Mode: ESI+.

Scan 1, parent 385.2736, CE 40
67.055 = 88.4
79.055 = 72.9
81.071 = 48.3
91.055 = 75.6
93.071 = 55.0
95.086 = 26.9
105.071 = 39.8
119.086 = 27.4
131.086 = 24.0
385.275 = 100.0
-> Ion formula C25H37O3+; adduct and structure open. May be an in-source fragment. Estimated probability 0.99. Elutes at 4.2 min.
Peaks: 67.055: C5H7+ | 79.055: C6H7+ | 81.071: C6H9+ | 91.055: C7H7+ | 93.071: C7H9+ | 95.086: C7H11+ | 105.071: C8H9+ | 119.086: C9H11+ | 131.086: C10H11+ | 385.275: C25H37O3+ (precursor)

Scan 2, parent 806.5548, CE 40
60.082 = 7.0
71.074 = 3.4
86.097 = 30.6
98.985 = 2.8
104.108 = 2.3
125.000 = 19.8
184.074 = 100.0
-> Ion formula C42H81NO11P+; adduct and structure open. Likely class: Glycerophospholipids. Estimated probability 0.96. Elutes at 4.2 min.
Peaks: 60.082: C3H10N+ | 86.097: C5H12N+ | 125.000: C2H6O4P+ | 184.074: C5H15NO4P+

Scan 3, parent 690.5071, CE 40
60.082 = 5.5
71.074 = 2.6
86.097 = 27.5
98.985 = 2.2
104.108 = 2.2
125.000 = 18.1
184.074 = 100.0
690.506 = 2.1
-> phosphatidylcholine; PC 29:1; C37H72NO8P; [M+H]+. Elutes at 4.2 min.
Peaks: 60.082: C3H10N+ | 86.097: C5H12N+ | 125.000: C2H6O4P+ | 184.074: C5H15NO4P+ | 690.506: C37H73NO8P+ (precursor)

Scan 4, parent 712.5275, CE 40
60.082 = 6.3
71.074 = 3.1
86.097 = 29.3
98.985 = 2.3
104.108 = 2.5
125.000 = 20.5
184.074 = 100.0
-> Lipid: PC O-32:4 (C40H74NO7P, [M+H]+). Elutes at 4.2 min.
Peaks: 60.082: C3H10N+ | 86.097: C5H12N+ | 125.000: C2H6O4P+ | 184.074: C5H15NO4P+

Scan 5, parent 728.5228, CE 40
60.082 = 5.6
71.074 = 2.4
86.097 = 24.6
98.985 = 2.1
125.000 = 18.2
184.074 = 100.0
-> Level 3: PC 32:3 | C40H74NO8P | [M+H]+. Only the total of carbons and double bonds is known. Elutes at 4.2 min.
Peaks: 60.082: C3H10N+ | 86.097: C5H12N+ | 125.000: C2H6O4P+ | 184.074: C5H15NO4P+

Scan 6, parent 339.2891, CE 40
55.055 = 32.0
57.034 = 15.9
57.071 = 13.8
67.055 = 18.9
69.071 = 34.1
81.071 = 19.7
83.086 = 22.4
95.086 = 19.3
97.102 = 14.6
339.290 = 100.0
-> Ion formula C21H39O3+; adduct and structure open. Likely class: Glycerolipids. May be an in-source fragment. Estimated probability 1.00. Elutes at 4.2 min.
Peaks: 55.055: C4H7+ | 57.034: C3H5O+ | 57.071: C4H9+ | 67.055: C5H7+ | 69.071: C5H9+ | 81.071: C6H9+ | 83.086: C6H11+ | 95.086: C7H11+ | 97.102: C7H13+ | 339.290: C21H39O3+ (precursor)

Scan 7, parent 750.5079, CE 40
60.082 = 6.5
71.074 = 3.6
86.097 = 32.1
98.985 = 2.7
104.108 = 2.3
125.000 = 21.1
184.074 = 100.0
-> Ion formula C42H73NO8P+; adduct and structure open. Likely class: Glycerophospholipids. Estimated probability 0.91. Elutes at 4.2 min.
Peaks: 60.082: C3H10N+ | 86.097: C5H12N+ | 125.000: C2H6O4P+ | 184.074: C5H15NO4P+

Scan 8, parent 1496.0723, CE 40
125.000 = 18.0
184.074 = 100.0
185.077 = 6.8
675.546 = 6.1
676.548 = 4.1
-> Not annotated. Elutes at 4.2 min.

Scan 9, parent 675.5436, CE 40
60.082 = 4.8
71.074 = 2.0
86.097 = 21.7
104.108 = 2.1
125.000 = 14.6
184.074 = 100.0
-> Fragments are those of a sphingomyelin. Mass fits SM 32:1;O2, C37H75N2O6P, as [M+H]+. Elutes at 4.2 min.
Peaks: 60.082: C3H10N+ | 86.097: C5H12N+ | 125.000: C2H6O4P+ | 184.074: C5H15NO4P+

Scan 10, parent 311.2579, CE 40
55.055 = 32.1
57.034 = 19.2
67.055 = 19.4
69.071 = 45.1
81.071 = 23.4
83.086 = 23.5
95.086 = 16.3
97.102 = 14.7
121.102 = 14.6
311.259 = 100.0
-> Ion formula C19H35O3+; adduct and structure open. Likely class: Glycerolipids. Estimated probability 1.00. Elutes at 4.2 min.
Peaks: 55.055: C4H7+ | 57.034: C3H5O+ | 67.055: C5H7+ | 69.071: C5H9+ | 81.071: C6H9+ | 83.086: C6H11+ | 95.086: C7H11+ | 97.102: C7H13+ | 121.102: C9H13+ | 311.259: C19H35O3+ (precursor)

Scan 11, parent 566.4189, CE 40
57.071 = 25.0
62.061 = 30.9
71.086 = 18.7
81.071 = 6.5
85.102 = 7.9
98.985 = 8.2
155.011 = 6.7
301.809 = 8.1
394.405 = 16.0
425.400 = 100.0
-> Lipid: LPE 24:0 (C29H60NO7P, [M+H]+). Elutes at 4.3 min.
Peaks: 57.071: C4H9+ | 62.061: C2H8NO+ | 71.086: C5H11+ | 81.071: C6H9+ | 85.102: C6H13+ | 98.985: H4O4P+ | 155.011: C3H8O5P+

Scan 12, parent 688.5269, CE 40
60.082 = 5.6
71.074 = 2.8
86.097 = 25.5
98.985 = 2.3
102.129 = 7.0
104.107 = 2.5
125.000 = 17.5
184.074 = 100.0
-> Level 3: PC O-30:2 | C38H74NO7P | [M+H]+. Elutes at 4.3 min.
Peaks: 60.082: C3H10N+ | 86.097: C5H12N+ | 102.129: C6H16N+ | 125.000: C2H6O4P+ | 184.074: C5H15NO4P+

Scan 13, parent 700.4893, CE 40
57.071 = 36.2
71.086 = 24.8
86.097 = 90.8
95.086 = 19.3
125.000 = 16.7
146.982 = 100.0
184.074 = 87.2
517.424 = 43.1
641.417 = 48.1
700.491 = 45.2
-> Lipid PC 28:0 (C36H72NO8P, [M+Na]+); chains and positions are not fixed. Estimated probability 0.91. Elutes at 4.3 min.
Peaks: 57.071: C4H9+ | 71.086: C5H11+ | 86.097: C5H12N+ | 95.086: C7H11+ | 146.982: C2H5NaO4P+ | 517.424: C31H58NaO4+ | 700.491: C36H72NNaO8P+ (precursor)

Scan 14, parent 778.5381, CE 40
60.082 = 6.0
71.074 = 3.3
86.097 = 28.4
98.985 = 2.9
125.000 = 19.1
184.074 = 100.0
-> PC 36:6, C44H76NO8P, [M+H]+; phosphatidylcholine by its class-specific fragments. Elutes at 4.3 min.
Peaks: 60.082: C3H10N+ | 86.097: C5H12N+ | 125.000: C2H6O4P+ | 184.074: C5H15NO4P+

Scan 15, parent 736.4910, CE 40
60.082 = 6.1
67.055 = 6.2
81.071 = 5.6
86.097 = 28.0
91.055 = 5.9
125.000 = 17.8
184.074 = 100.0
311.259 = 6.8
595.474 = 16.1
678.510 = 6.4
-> Ion formula C41H71NO8P+; adduct and structure open. Likely class: Glycerophospholipids. Estimated probability 0.91. Elutes at 4.3 min.
Peaks: 60.082: C3H10N+ | 67.055: C5H7+ | 81.071: C6H9+ | 86.097: C5H12N+ | 91.055: C7H7+ | 125.000: C2H6O4P+ | 184.074: C5H15NO4P+

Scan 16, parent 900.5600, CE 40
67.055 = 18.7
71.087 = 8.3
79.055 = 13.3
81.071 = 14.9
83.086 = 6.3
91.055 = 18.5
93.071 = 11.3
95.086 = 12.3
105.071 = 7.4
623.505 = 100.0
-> [M+NH4]+ of PI 38:6, C47H79O13P (rule-based lipid annotation). Elutes at 4.3 min.
Peaks: 67.055: C5H7+ | 71.087: C5H11+ | 79.055: C6H7+ | 81.071: C6H9+ | 83.086: C6H11+ | 91.055: C7H7+ | 93.071: C7H9+ | 95.086: C7H11+ | 105.071: C8H9+ | 623.505: C34H72O7P+

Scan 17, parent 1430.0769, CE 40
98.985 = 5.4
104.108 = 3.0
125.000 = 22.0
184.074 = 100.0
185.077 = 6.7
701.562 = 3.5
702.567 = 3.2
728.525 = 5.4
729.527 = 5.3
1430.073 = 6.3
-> Unknown. Elutes at 4.3 min.

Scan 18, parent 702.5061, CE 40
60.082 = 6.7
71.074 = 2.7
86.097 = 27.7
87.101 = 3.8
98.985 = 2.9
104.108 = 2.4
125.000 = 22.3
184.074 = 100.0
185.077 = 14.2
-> Ion C38H73NO8P+, likely [M+H]+ of C38H72NO8P; structure open. Likely class: Glycerophospholipids. Estimated probability 0.97. Elutes at 4.3 min.
Peaks: 60.082: C3H10N+ | 86.097: C5H12N+ | 125.000: C2H6O4P+ | 184.074: C5H15NO4P+

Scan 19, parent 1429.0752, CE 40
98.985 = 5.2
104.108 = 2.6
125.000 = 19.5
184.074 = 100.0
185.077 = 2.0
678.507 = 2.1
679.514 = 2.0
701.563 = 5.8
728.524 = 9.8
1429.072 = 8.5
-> Unassigned. Elutes at 4.3 min.

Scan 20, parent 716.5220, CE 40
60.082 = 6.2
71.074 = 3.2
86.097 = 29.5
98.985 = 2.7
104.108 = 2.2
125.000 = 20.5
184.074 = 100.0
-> Precursor ion composition C39H75NO8P+; no structure assigned. Elutes at 4.4 min.
Peaks: 60.082: C3H10N+ | 86.097: C5H12N+ | 125.000: C2H6O4P+ | 184.074: C5H15NO4P+

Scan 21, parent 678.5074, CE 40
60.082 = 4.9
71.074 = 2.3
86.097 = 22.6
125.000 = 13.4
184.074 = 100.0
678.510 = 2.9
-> Fragments are those of a phosphatidylcholine. Mass fits PC 28:0, C36H72NO8P, as [M+H]+. Elutes at 4.4 min.
Peaks: 60.082: C3H10N+ | 86.097: C5H12N+ | 125.000: C2H6O4P+ | 184.074: C5H15NO4P+ | 678.510: C36H73NO8P+ (precursor)

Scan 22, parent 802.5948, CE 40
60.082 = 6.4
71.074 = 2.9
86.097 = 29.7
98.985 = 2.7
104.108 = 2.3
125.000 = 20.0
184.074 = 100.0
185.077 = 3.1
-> Lipid PC 36:2;O (C44H84NO9P, [M+H]+); chains and positions are not fixed. Estimated probability 0.93. Elutes at 4.4 min.
Peaks: 60.082: C3H10N+ | 86.097: C5H12N+ | 125.000: C2H6O4P+ | 184.074: C5H15NO4P+

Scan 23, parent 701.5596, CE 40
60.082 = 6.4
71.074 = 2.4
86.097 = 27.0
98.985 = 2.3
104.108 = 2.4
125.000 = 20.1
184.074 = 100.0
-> [M+H]+ of SM 34:2;O2, C39H77N2O6P (rule-based lipid annotation). Elutes at 4.4 min.
Peaks: 60.082: C3H10N+ | 86.097: C5H12N+ | 125.000: C2H6O4P+ | 184.074: C5H15NO4P+

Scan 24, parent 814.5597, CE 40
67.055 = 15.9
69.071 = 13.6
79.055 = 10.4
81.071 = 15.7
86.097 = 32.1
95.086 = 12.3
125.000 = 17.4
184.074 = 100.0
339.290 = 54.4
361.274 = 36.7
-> Lipid PS 38:3 (C44H80NO10P, [M+H]+); chains and positions are not fixed. Estimated probability 0.92. Elutes at 4.4 min.
Peaks: 67.055: C5H7+ | 69.071: C5H9+ | 79.055: C6H7+ | 81.071: C6H9+ | 86.097: C5H12N+ | 95.086: C7H11+ | 125.000: C2H6O4P+ | 184.074: C5H15NO4P+

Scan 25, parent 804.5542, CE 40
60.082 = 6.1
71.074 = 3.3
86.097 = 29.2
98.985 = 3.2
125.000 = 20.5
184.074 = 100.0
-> [M+H]+ of PC 38:7, C46H78NO8P (rule-based lipid annotation). Elutes at 4.4 min.
Peaks: 60.082: C3H10N+ | 86.097: C5H12N+ | 125.000: C2H6O4P+ | 184.074: C5H15NO4P+

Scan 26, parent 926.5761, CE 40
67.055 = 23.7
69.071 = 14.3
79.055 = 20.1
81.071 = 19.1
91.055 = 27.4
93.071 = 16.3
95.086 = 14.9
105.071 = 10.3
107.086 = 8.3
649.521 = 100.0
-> Ion formula C49H85NO13P+; adduct and structure open. Likely class: Glycerophospholipids. Estimated probability 0.98. Elutes at 4.4 min.
Peaks: 67.055: C5H7+ | 69.071: C5H9+ | 79.055: C6H7+ | 81.071: C6H9+ | 91.055: C7H7+ | 93.071: C7H9+ | 95.086: C7H11+ | 105.071: C8H9+ | 107.086: C8H11+ | 649.521: C36H74O7P+

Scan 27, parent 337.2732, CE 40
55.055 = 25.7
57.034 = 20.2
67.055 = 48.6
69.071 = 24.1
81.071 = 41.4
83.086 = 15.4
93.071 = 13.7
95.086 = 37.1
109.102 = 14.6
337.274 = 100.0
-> Ion formula C21H37O3+; adduct and structure open. May be an in-source fragment. Estimated probability 1.00. Elutes at 4.4 min.
Peaks: 55.055: C4H7+ | 57.034: C3H5O+ | 67.055: C5H7+ | 69.071: C5H9+ | 81.071: C6H9+ | 83.086: C6H11+ | 93.071: C7H9+ | 95.086: C7H11+ | 109.102: C8H13+ | 337.274: C21H37O3+ (precursor)

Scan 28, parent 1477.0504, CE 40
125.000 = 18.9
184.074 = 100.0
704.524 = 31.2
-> Unassigned. Elutes at 4.4 min.

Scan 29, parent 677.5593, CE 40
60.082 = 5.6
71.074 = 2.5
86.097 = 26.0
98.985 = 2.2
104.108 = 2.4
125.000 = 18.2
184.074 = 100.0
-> [M+H]+ of SM 32:0;O2, C37H77N2O6P (rule-based lipid annotation). Elutes at 4.4 min.
Peaks: 60.082: C3H10N+ | 86.097: C5H12N+ | 125.000: C2H6O4P+ | 184.074: C5H15NO4P+

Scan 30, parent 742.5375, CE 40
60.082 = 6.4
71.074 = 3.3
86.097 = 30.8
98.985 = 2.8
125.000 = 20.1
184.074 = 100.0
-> Ion formula C41H77NO8P+; adduct and structure open. Likely class: Glycerophospholipids. Estimated probability 1.00. Elutes at 4.4 min.
Peaks: 60.082: C3H10N+ | 86.097: C5H12N+ | 125.000: C2H6O4P+ | 184.074: C5H15NO4P+

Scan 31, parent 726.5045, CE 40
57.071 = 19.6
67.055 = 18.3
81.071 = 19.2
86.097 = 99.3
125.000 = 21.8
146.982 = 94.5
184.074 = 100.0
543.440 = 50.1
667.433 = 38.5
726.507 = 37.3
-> Ion formula C38H74NNaO8P+; adduct and structure open. Likely class: Glycerophospholipids. Estimated probability 0.93. Elutes at 4.5 min.
Peaks: 57.071: C4H9+ | 67.055: C5H7+ | 81.071: C6H9+ | 86.097: C5H12N+ | 146.982: C2H5NaO4P+ | 667.433: C35H65NaO8P+ (C3H9N lost) | 726.507: C38H74NNaO8P+ (precursor)

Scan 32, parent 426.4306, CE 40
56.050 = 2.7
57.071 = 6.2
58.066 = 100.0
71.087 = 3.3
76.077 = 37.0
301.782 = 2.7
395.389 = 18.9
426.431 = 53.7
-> Ion C27H56NO2+, likely [M+H]+ of C27H55NO2; structure open. Likely class: Fatty Acyls. Estimated probability 0.99. Elutes at 4.5 min.
Peaks: 57.071: C4H9+ | 58.066: C3H8N+ | 76.077: C3H10NO+ | 426.431: C27H56NO2+ (precursor)

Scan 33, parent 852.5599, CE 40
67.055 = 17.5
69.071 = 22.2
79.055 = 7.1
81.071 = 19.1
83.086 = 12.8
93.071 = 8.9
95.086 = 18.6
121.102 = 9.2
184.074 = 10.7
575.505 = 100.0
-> [M+NH4]+ of PI 34:2, C43H79O13P (rule-based lipid annotation). Elutes at 4.5 min.
Peaks: 67.055: C5H7+ | 69.071: C5H9+ | 79.055: C6H7+ | 81.071: C6H9+ | 83.086: C6H11+ | 93.071: C7H9+ | 95.086: C7H11+ | 121.102: C9H13+

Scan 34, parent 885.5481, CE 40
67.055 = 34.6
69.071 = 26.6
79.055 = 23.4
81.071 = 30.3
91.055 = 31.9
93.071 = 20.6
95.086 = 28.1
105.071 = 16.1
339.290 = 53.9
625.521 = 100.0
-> Ion C47H82O13P+, likely [M+H]+ of C47H81O13P; structure open. Likely class: Glycerophospholipids. Estimated probability 0.99. Elutes at 4.5 min.
Peaks: 67.055: C5H7+ | 69.071: C5H9+ | 79.055: C6H7+ | 81.071: C6H9+ | 91.055: C7H7+ | 93.071: C7H9+ | 95.086: C7H11+ | 105.071: C8H9+ | 625.521: C34H74O7P+

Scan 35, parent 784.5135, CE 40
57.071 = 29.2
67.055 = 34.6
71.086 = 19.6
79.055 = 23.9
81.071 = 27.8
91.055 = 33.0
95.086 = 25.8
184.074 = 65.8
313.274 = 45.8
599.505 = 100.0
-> Level 3: PS 36:4 | C42H74NO10P | [M+H]+. Elutes at 4.5 min.
Peaks: 57.071: C4H9+ | 67.055: C5H7+ | 71.086: C5H11+ | 79.055: C6H7+ | 81.071: C6H9+ | 91.055: C7H7+ | 95.086: C7H11+

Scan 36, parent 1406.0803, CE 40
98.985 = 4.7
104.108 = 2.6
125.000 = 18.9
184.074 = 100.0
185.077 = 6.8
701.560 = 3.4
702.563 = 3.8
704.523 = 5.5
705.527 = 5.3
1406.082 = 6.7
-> No confident match or formula. Elutes at 4.5 min.

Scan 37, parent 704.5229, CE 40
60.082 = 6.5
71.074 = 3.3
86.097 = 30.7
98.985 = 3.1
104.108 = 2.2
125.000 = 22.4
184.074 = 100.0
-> PC 30:1, C38H74NO8P, [M+H]+; phosphatidylcholine by its class-specific fragments. Elutes at 4.5 min.
Peaks: 60.082: C3H10N+ | 86.097: C5H12N+ | 125.000: C2H6O4P+ | 184.074: C5H15NO4P+

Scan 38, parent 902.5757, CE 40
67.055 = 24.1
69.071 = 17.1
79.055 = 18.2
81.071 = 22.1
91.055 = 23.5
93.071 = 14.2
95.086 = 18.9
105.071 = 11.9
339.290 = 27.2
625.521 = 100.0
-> phosphatidylinositol; PI 38:5; C47H81O13P; [M+NH4]+. Elutes at 4.5 min.
Peaks: 67.055: C5H7+ | 69.071: C5H9+ | 79.055: C6H7+ | 81.071: C6H9+ | 91.055: C7H7+ | 93.071: C7H9+ | 95.086: C7H11+ | 105.071: C8H9+ | 625.521: C34H74O7P+

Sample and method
Organism: Homo sapiens
Instrument: Thermo Q Exactive HF hybrid Orbitrap
Study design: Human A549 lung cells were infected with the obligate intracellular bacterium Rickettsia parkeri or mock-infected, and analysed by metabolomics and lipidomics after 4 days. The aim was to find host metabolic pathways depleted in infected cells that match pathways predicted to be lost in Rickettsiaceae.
Sample: strain: A549; treatment: mock infection (DMEM only); time: 4 days; material: A549 cells
Dataset: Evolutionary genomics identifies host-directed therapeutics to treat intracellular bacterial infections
